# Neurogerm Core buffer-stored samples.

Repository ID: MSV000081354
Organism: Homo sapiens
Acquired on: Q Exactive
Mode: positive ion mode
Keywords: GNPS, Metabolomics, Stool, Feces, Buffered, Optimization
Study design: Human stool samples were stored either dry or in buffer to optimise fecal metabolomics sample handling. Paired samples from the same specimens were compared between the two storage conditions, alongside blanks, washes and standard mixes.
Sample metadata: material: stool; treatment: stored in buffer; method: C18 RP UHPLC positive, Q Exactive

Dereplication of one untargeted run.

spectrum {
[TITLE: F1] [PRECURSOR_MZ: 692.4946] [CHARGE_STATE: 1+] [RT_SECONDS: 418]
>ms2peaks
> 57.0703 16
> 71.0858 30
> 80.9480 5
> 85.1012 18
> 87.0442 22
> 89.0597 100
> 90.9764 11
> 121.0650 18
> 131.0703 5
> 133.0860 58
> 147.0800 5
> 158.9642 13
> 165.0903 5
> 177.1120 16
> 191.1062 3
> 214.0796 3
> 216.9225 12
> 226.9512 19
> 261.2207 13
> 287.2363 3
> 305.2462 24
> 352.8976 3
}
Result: Likely formula C36H66O11 ([M+NH4]+, ion C36H70NO11+). Confidence 0.93.
Possible structures for C36H66O11 [M+NH4]+ (probability): CCCCCCCCCCc1ccc(OCCOCCOCCOCCOCCOCCOCCOCCOCCOCCO)cc1 (in silico) (0.11) | CCCCCCCCCCc1ccccc1OCCOCCOCCOCCOCCOCCOCCOCCOCCOCCO (0.07) | something else (0.82)
Peak assignments: 305.2462 C20H33O2+ | 261.2207 C18H29O+ | 177.1120 C8H17O4+ | 165.0903 C10H13O2+ | 147.0800 C10H11O+ | 133.0860 C6H13O3+ | 131.0703 C6H11O3+ | 121.0650 C8H9O+ | 89.0597 C4H9O2+ | 87.0442 C4H7O2+ | 85.1012 C6H13+ | 71.0858 C5H11+ | 57.0703 C4H9+

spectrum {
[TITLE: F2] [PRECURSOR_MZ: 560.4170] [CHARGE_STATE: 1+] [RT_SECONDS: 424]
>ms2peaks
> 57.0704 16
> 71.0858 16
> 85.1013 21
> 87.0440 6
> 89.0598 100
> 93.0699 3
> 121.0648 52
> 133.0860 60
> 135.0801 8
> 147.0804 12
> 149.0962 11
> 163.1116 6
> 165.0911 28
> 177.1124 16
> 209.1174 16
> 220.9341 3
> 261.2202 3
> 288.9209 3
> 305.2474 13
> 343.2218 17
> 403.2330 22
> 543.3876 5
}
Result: Likely formula C30H54O8 ([M+NH4]+, ion C30H58NO8+). Confidence 0.97.
Peak assignments: 543.3876 C30H55O8+ (NH3 lost) | 403.2330 C20H35O8+ | 305.2474 C20H33O2+ | 209.1174 C12H17O3+ | 165.0911 C10H13O2+ | 163.1116 C11H15O+ | 149.0962 C10H13O+ | 147.0804 C10H11O+ | 135.0801 C9H11O+ | 121.0648 C8H9O+ | 87.0440 C4H7O2+ | 85.1013 C6H13+ | 71.0858 C5H11+ | 57.0704 C4H9+

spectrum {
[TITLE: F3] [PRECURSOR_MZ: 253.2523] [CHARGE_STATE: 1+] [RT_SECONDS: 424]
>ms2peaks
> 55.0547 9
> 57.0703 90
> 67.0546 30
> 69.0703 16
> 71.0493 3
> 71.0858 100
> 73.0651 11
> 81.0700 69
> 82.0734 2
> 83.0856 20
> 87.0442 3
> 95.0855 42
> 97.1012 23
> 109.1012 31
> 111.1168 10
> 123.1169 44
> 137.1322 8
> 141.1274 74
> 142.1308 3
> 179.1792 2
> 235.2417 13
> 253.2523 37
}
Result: Ion formula C17H33O+; adduct and structure open. Likely class: Fatty Acyls. Confidence 1.00.
Peak assignments: 253.2523 C17H33O+ (precursor) | 235.2417 C17H31+ (H2O lost) | 141.1274 C9H17O+ | 137.1322 C10H17+ | 123.1169 C9H15+ | 111.1168 C8H15+ | 109.1012 C8H13+ | 97.1012 C7H13+ | 95.0855 C7H11+ | 83.0856 C6H11+ | 81.0700 C6H9+ | 73.0651 C4H9O+ | 71.0858 C5H11+ | 69.0703 C5H9+ | 67.0546 C5H7+ | 57.0703 C4H9+ | 55.0547 C4H7+

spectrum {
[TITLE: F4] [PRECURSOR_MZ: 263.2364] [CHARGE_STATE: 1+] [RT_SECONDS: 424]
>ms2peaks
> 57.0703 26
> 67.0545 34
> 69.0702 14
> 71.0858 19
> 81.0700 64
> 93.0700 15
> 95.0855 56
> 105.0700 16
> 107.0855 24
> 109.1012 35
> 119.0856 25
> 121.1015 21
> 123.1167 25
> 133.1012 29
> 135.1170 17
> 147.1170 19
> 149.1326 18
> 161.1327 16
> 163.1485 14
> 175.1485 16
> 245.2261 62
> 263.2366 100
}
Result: Ion formula C18H31O+; adduct and structure open. Likely class: Fatty Acyls. Confidence 1.00.
Peak assignments: 263.2366 C18H31O+ (precursor) | 245.2261 C18H29+ (H2O lost) | 175.1485 C13H19+ (C5H12O lost) | 163.1485 C12H19+ | 161.1327 C12H17+ | 149.1326 C11H17+ | 147.1170 C11H15+ | 135.1170 C10H15+ | 133.1012 C10H13+ | 123.1167 C9H15+ | 121.1015 C9H13+ | 119.0856 C9H11+ | 109.1012 C8H13+ | 107.0855 C8H11+ | 105.0700 C8H9+ | 95.0855 C7H11+ | 93.0700 C7H9+ | 81.0700 C6H9+ | 71.0858 C5H11+ | 69.0702 C5H9+ | 67.0545 C5H7+ | 57.0703 C4H9+

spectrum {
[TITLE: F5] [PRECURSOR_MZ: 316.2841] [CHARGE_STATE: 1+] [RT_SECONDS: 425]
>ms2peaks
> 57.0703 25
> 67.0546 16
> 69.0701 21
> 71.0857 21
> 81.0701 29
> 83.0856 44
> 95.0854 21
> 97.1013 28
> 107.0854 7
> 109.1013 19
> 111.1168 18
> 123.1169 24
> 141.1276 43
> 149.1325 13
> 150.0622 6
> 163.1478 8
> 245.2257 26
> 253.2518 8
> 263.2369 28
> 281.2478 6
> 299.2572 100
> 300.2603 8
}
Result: Ion formula C18H38NO3+; adduct and structure open. Confidence 1.00.
Peak assignments: 299.2572 C18H35O3+ (NH3 lost) | 281.2478 C18H33O2+ (H2O + NH3 lost) | 263.2369 C18H31O+ (2 H2O + NH3 lost) | 253.2518 C17H33O+ (CH5NO2 lost) | 245.2257 C18H29+ (H9NO3 lost) | 163.1478 C12H19+ | 149.1325 C11H17+ | 141.1276 C9H17O+ | 123.1169 C9H15+ | 111.1168 C8H15+ | 109.1013 C8H13+ | 107.0854 C8H11+ | 97.1013 C7H13+ | 95.0854 C7H11+ | 83.0856 C6H11+ | 81.0701 C6H9+ | 71.0857 C5H11+ | 69.0701 C5H9+ | 67.0546 C5H7+ | 57.0703 C4H9+

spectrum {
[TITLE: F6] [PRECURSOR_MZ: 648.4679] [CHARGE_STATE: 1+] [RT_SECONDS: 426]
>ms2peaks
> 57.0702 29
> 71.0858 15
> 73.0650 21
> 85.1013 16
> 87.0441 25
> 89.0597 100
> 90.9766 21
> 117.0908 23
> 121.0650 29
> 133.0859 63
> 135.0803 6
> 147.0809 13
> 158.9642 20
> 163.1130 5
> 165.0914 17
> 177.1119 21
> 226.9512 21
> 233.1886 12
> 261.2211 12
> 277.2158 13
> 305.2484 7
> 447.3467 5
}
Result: Level 3: related to the [M+NH4]+ ion of Nonoxynol-9, CCCCCCCCCc1ccc(OCCOCCOCCOCCOCCOCCOCCOCCOCCO)cc1, with +CH2 (+14.0157 Da). Formula C34H62O10, [M+NH4]+. The scaffold is a hypothesis.
Peak assignments: 305.2484 C20H33O2+ | 261.2211 C18H29O+ | 165.0914 C10H13O2+ | 147.0809 C10H11O+ | 135.0803 C9H11O+ | 121.0650 C8H9O+ | 87.0441 C4H7O2+ | 85.1013 C6H13+ | 71.0858 C5H11+ | 57.0702 C4H9+

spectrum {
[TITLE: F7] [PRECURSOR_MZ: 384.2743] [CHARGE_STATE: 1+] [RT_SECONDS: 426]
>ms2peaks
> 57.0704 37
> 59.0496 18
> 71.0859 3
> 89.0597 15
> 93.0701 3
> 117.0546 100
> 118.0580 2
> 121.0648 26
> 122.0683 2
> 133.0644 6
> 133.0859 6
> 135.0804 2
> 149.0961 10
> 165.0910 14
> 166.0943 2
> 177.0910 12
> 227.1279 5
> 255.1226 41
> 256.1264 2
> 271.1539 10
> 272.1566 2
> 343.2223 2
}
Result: Likely formula C21H34O5 ([M+NH4]+, ion C21H38NO5+). Likely class: Benzene and substituted derivatives. Confidence 0.94.
Possible structures for C21H34O5 [M+NH4]+ (probability): COC(=O)COCCOCCOc1ccc(C(C)(C)CC(C)(C)C)cc1 (in silico) (0.17) | something else (0.83)
Peak assignments: 271.1539 C14H23O5+ | 255.1226 C13H19O5+ | 227.1279 C12H19O4+ | 177.0910 C11H13O2+ | 165.0910 C10H13O2+ | 149.0961 C10H13O+ | 133.0644 C9H9O+ | 121.0648 C8H9O+ | 117.0546 C5H9O3+ | 59.0496 C3H7O+ | 57.0704 C4H9+

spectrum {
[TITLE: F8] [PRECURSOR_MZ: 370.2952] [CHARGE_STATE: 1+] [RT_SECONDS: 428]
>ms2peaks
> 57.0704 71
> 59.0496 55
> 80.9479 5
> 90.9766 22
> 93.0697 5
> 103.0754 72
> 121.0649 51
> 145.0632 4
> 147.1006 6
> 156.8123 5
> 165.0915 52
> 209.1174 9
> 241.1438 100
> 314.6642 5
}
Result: Ion formula C21H40NO4+; adduct and structure open. Confidence 0.98.
Peak assignments: 241.1438 C13H21O4+ | 165.0915 C10H13O2+ | 147.1006 C7H15O3+ | 121.0649 C8H9O+ | 103.0754 C5H11O2+ | 93.0697 C7H9+ | 59.0496 C3H7O+ | 57.0704 C4H9+

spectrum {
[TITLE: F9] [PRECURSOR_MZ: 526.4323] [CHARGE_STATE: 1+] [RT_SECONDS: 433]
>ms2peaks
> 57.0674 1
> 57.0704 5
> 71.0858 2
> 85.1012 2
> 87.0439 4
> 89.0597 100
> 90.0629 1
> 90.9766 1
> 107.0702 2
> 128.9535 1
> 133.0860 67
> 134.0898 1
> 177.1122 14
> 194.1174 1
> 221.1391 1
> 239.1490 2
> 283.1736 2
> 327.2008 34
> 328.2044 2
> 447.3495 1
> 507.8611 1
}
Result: Likely formula C27H56O8 ([M+NH4]+, ion C27H60NO8+). Confidence 0.99.
Possible structures for C27H56O8 [M+NH4]+ (probability): CCCCCCCCCCCCCOCCOCCOCCOCCOCCOCCOCCO (0.19) | CCCCCCCCCCCC(C)OCCOCCOCCOCCOCCOCCOCCO (in silico) (0.10) | something else (0.71)
Peak assignments: 327.2008 C14H31O8+ | 87.0439 C4H7O2+ | 57.0704 C4H9+

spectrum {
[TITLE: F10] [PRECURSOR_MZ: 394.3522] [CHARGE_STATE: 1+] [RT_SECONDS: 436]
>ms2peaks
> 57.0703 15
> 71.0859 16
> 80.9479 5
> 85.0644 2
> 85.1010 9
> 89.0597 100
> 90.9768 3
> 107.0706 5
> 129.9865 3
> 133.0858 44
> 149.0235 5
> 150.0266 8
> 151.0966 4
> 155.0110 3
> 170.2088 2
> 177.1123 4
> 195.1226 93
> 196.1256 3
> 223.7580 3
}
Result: Likely formula C21H44O5 ([M+NH4]+, ion C21H48NO5+). Confidence 0.96.
Possible structures for C21H44O5 [M+NH4]+ (probability): 2-[2-[2-(2-tridecoxyethoxy)ethoxy]ethoxy]ethanol, CCCCCCCCCCCCCOCCOCCOCCOCCO (0.30) | 2-[2-[2-[2-(11-methyldodecoxy)ethoxy]ethoxy]ethoxy]ethanol, CC(C)CCCCCCCCCCOCCOCCOCCOCCO (0.05) | something else (0.65)
Peak assignments: 195.1226 C8H19O5+ | 151.0966 C6H15O4+ | 107.0706 C4H11O3+ | 85.1010 C6H13+ | 71.0859 C5H11+ | 57.0703 C4H9+

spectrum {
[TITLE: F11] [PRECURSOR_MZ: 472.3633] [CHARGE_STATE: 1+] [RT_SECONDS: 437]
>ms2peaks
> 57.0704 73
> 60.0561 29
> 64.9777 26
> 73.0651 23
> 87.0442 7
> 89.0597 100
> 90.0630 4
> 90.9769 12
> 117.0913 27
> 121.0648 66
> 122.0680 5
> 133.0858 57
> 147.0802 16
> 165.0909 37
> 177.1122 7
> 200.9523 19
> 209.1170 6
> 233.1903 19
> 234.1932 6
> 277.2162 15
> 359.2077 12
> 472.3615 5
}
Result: Likely formula C26H46O6 ([M+NH4]+, ion C26H50NO6+). Confidence 0.93.
Possible structures for C26H46O6 [M+NH4]+ (probability): CCOCCOCCOCCOCCOCCOc1ccc(C(C)(C)CC(C)(C)C)cc1 (0.50) | something else (0.50)
Peak assignments: 472.3615 C26H50NO6+ (precursor) | 233.1903 C16H25O+ | 209.1170 C12H17O3+ | 165.0909 C10H13O2+ | 147.0802 C10H11O+ | 121.0648 C8H9O+ | 117.0913 C6H13O2+ | 87.0442 C4H7O2+ | 73.0651 C4H9O+ | 57.0704 C4H9+

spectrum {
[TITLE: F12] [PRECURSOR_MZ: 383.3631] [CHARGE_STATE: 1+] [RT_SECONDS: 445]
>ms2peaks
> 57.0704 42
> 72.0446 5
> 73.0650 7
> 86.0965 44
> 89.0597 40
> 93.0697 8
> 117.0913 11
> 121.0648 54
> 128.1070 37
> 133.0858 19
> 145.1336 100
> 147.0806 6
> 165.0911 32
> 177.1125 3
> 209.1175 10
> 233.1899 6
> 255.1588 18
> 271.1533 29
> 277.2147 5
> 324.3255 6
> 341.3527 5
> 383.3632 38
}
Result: Likely formula C23H46N2O2 ([M+H]+, ion C23H47N2O2+). Confidence 0.99.
Possible structures for C23H46N2O2 [M+H]+ (probability): CCCCCCCCCCCCCCCC(=O)NCCCCCNC(C)=O (in silico) (0.12) | something else (0.88)
Peak assignments: 383.3632 C23H47N2O2+ (precursor) | 341.3527 C21H45N2O+ (C2H2O lost) | 324.3255 C21H42NO+ (C2H5NO lost) | 165.0911 C10H13O2+ | 147.0806 C10H11O+ | 145.1336 C7H17N2O+ | 128.1070 C7H14NO+ | 121.0648 C8H9O+ | 117.0913 C6H13O2+ | 93.0697 C7H9+ | 86.0965 C5H12N+ | 73.0650 C4H9O+ | 72.0446 C3H6NO+ | 57.0704 C4H9+

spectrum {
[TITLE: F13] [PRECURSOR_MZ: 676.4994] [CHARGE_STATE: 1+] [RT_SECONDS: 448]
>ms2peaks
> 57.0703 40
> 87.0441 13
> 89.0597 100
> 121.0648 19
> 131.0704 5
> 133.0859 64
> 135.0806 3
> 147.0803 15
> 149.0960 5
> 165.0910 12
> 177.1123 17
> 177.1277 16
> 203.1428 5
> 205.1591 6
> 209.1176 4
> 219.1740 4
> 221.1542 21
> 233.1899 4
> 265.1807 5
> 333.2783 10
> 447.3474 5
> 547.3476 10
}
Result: Likely formula C36H66O10 ([M+NH4]+, ion C36H70NO10+). Confidence 0.99.
Possible structures for C36H66O10 [M+NH4]+ (probability): CCCCCCCCCCCCc1ccc(OCCOCCOCCOCCOCCOCCOCCOCCOCCO)cc1 (0.15) | CC(C)(C)CC(C)(C)c1ccc(OCCOCCOCCOCCOCCOCCOCCOCCOCCO)c(C(C)(C)C)c1 (in silico) (0.04) | something else (0.81)
Peak assignments: 547.3476 C28H51O10+ | 333.2783 C22H37O2+ | 265.1807 C16H25O3+ | 233.1899 C16H25O+ | 221.1542 C14H21O2+ | 209.1176 C12H17O3+ | 205.1591 C14H21O+ | 203.1428 C14H19O+ | 177.1277 C12H17O+ | 165.0910 C10H13O2+ | 149.0960 C10H13O+ | 147.0803 C10H11O+ | 131.0704 C6H11O3+ | 121.0648 C8H9O+ | 87.0441 C4H7O2+ | 57.0703 C4H9+

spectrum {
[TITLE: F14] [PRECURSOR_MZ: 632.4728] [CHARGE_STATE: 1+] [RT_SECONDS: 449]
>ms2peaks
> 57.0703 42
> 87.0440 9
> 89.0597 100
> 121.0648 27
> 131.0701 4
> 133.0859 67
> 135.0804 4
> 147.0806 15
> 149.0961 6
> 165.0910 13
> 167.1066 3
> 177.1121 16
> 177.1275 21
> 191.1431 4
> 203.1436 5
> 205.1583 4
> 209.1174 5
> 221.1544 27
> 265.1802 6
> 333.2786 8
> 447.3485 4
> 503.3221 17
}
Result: Likely formula C34H62O9 ([M+NH4]+, ion C34H66NO9+). Confidence 1.00.
Peak assignments: 503.3221 C26H47O9+ | 333.2786 C22H37O2+ | 265.1802 C16H25O3+ | 221.1544 C14H21O2+ | 209.1174 C12H17O3+ | 205.1583 C14H21O+ | 203.1436 C14H19O+ | 177.1275 C12H17O+ | 165.0910 C10H13O2+ | 149.0961 C10H13O+ | 147.0806 C10H11O+ | 135.0804 C9H11O+ | 131.0701 C6H11O3+ | 121.0648 C8H9O+ | 87.0440 C4H7O2+ | 57.0703 C4H9+

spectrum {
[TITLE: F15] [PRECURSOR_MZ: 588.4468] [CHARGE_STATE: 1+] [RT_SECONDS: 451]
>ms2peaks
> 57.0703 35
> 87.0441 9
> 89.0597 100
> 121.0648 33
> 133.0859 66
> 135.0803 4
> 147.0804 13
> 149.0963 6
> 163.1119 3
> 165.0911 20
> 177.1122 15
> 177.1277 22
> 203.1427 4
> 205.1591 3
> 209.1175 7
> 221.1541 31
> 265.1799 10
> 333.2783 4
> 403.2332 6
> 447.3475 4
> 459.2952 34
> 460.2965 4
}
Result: Likely formula C32H58O8 ([M+NH4]+, ion C32H62NO8+). Confidence 1.00.
Peak assignments: 459.2952 C24H43O8+ | 403.2332 C20H35O8+ | 265.1799 C16H25O3+ | 221.1541 C14H21O2+ | 209.1175 C12H17O3+ | 203.1427 C14H19O+ | 177.1277 C12H17O+ | 165.0911 C10H13O2+ | 149.0963 C10H13O+ | 147.0804 C10H11O+ | 135.0803 C9H11O+ | 121.0648 C8H9O+ | 87.0441 C4H7O2+ | 57.0703 C4H9+

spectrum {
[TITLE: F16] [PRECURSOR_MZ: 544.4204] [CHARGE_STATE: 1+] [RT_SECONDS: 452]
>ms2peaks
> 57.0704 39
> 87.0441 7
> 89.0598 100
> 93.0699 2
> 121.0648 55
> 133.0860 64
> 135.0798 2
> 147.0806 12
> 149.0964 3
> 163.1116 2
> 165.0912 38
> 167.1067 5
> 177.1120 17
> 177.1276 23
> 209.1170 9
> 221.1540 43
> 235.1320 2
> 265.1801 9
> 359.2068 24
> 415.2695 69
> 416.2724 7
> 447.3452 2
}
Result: Likely formula C30H54O7 ([M+NH4]+, ion C30H58NO7+). Confidence 0.99.
Peak assignments: 415.2695 C22H39O7+ | 359.2068 C18H31O7+ | 265.1801 C16H25O3+ | 221.1540 C14H21O2+ | 209.1170 C12H17O3+ | 177.1276 C12H17O+ | 167.1067 C10H15O2+ | 165.0912 C10H13O2+ | 147.0806 C10H11O+ | 121.0648 C8H9O+ | 87.0441 C4H7O2+ | 57.0704 C4H9+

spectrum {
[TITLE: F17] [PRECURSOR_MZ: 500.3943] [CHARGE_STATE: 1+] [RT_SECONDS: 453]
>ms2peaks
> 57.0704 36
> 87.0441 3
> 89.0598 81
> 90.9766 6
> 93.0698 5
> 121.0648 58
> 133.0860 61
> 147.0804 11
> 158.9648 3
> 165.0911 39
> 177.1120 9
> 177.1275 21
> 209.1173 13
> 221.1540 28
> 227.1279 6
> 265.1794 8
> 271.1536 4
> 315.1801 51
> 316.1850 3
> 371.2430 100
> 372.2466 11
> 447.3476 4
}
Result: Likely formula C28H50O6 ([M+NH4]+, ion C28H54NO6+). Confidence 0.99.
Peak assignments: 371.2430 C20H35O6+ | 315.1801 C16H27O6+ | 265.1794 C16H25O3+ | 227.1279 C12H19O4+ | 221.1540 C14H21O2+ | 209.1173 C12H17O3+ | 177.1275 C12H17O+ | 165.0911 C10H13O2+ | 147.0804 C10H11O+ | 121.0648 C8H9O+ | 93.0698 C7H9+ | 57.0704 C4H9+

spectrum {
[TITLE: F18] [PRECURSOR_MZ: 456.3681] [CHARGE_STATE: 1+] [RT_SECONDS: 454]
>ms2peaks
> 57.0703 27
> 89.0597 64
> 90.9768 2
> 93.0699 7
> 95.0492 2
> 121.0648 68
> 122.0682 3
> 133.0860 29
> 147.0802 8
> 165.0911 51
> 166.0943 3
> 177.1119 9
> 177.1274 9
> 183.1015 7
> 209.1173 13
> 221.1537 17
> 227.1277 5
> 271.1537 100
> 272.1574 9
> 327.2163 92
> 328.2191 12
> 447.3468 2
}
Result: Likely formula C26H46O5 ([M+NH4]+, ion C26H50NO5+). Confidence 0.98.
Peak assignments: 327.2163 C18H31O5+ | 271.1537 C14H23O5+ | 227.1277 C12H19O4+ | 221.1537 C14H21O2+ | 209.1173 C12H17O3+ | 183.1015 C10H15O3+ | 177.1274 C12H17O+ | 165.0911 C10H13O2+ | 147.0802 C10H11O+ | 121.0648 C8H9O+ | 93.0699 C7H9+ | 57.0703 C4H9+

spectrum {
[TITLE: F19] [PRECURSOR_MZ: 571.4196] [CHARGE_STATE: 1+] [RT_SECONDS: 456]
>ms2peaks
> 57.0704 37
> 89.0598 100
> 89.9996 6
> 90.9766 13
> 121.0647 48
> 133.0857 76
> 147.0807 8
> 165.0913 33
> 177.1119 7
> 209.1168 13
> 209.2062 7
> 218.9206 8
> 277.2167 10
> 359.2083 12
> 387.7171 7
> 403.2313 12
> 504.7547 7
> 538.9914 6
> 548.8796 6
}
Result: Likely formula C32H58O8 ([M+H]+, ion C32H59O8+). Confidence 0.97.
Peak assignments: 403.2313 C20H35O8+ | 277.2167 C18H29O2+ | 209.1168 C12H17O3+ | 165.0913 C10H13O2+ | 147.0807 C10H11O+ | 121.0647 C8H9O+ | 57.0704 C4H9+

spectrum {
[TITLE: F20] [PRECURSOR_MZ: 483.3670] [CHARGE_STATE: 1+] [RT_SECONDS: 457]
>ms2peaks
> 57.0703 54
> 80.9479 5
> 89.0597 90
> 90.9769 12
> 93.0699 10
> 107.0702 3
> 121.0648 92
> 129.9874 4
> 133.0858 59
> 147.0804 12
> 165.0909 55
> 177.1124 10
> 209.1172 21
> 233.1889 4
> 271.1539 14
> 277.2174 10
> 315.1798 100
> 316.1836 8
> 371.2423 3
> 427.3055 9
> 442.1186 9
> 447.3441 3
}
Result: Likely formula C28H50O6 ([M+H]+, ion C28H51O6+). Confidence 0.95.
Peak assignments: 427.3055 C24H43O6+ (C4H8 lost) | 315.1798 C16H27O6+ | 271.1539 C14H23O5+ | 233.1889 C16H25O+ | 209.1172 C12H17O3+ | 165.0909 C10H13O2+ | 147.0804 C10H11O+ | 121.0648 C8H9O+ | 93.0699 C7H9+ | 57.0703 C4H9+
